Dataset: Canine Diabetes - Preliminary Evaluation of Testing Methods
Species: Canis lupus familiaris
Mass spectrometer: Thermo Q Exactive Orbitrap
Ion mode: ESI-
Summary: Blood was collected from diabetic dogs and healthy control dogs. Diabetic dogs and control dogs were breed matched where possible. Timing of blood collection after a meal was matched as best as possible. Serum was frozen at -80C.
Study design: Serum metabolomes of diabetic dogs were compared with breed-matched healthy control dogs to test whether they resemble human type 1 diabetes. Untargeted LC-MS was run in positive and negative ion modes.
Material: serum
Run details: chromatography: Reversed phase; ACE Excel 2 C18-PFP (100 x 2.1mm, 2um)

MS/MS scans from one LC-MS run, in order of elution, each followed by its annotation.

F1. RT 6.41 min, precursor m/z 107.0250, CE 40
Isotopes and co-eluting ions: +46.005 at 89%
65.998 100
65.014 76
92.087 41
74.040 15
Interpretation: Likely formula C5H4N2O ([M-H]-, ion C5H3N2O-). Estimated probability 0.95.
Peaks:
65.998 = C3NO- (C2H3N lost)
65.014 = C3HN2- (C2H2O lost)

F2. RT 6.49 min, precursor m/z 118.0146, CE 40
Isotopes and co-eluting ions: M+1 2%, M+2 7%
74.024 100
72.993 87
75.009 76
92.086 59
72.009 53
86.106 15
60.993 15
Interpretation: Ion formula C3H4NO4-; adduct and structure open. Estimated probability 1.00.
Peaks:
75.009 = C2H3O3- (HNCO lost)
74.024 = C2H4NO2- (CO2 lost)
72.993 = C2HO3- (CH3NO lost)
72.009 = C2H2NO2- (CH2O2 lost)
60.993 = CHO3- (C2H3NO lost)

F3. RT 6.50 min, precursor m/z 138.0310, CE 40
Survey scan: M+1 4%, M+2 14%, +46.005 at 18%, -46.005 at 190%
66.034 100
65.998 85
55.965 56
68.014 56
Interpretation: Ion formula C5H4N3O2-; adduct and structure open. Estimated probability 0.93.
Peaks:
68.014 = C3H2NO- (C2H2N2O lost)
66.034 = C4H4N- (CN2O2 lost)
65.998 = C3NO- (C2H4N2O lost)

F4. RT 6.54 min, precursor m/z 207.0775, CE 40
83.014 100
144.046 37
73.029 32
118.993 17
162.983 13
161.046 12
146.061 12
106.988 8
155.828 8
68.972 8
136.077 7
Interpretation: Likely formula C10H12N2O3 ([M-H]-, ion C10H11N2O3-). Estimated probability 0.95.
Peaks:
146.061 = C9H8NO- (CH3NO2 lost)
144.046 = C9H6NO- (CH5NO2 lost)
136.077 = C8H10NO- (C2HNO2 lost)
83.014 = C4H3O2-
73.029 = C3H5O2-
Ranked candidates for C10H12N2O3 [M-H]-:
Kynurenine, Nc1ccccc1C(=O)CC(N)C(=O)O, p=20%
none of these, p=80%

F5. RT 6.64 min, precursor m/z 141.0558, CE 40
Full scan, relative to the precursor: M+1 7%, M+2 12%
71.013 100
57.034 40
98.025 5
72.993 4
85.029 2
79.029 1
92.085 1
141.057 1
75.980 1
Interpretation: Likely formula C7H10O3 ([M-H]-, ion C7H9O3-). Estimated probability 0.91.
Peaks:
141.057 = C7H9O3- precursor
72.993 = C2HO3- (C5H8 lost)
71.013 = C3H3O2- (C4H6O lost)
57.034 = C3H5O- (C4H4O2 lost)

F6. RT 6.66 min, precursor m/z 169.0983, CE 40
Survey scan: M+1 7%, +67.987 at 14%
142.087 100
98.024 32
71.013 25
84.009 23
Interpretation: Likely formula C8H14N2O2 ([M-H]-, ion C8H13N2O2-). Estimated probability 0.91.
Peaks:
142.087 = C7H12NO2- (HCN lost)
98.024 = C4H4NO2- (C4H9N lost)
84.009 = C3H2NO2- (C5H11N lost)
71.013 = C3H3O2- (C5H10N2 lost)

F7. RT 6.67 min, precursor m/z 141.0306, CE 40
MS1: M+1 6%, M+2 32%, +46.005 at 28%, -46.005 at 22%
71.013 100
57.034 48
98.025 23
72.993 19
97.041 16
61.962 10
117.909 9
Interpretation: Ion formula C5H5N2O3-; adduct and structure open. Estimated probability 0.94.
Peaks:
98.025 = C4H4NO2- (HNCO lost)
97.041 = C4H5N2O- (CO2 lost)
72.993 = C2HO3- (C3H4N2 lost)
71.013 = C3H3O2- (C2H2N2O lost)
57.034 = C3H5O- (C2N2O2 lost)

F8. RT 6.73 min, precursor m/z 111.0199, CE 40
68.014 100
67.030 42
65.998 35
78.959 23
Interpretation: Likely formula C4H4N2O2 ([M-H]-, ion C4H3N2O2-). Estimated probability 1.00.
Peaks:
68.014 = C3H2NO- (HNCO lost)
67.030 = C3H3N2- (CO2 lost)
65.998 = C3NO- (CH3NO lost)
Ranked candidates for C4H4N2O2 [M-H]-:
Uracil, O=c1cc[nH]c(=O)[nH]1, p=30%
4-hydroxy-1H-pyrimidin-6-one, O=c1cc(O)nc[nH]1, p=18%
O=C1C=CC(=NO)N1, p=13%
4-iminooxazin-3-one, N=c1cco[nH]c1=O, p=10%
3-aminopyrrole-2,5-dione, NC1=CC(=O)NC1=O, p=7%
none of these, p=22%
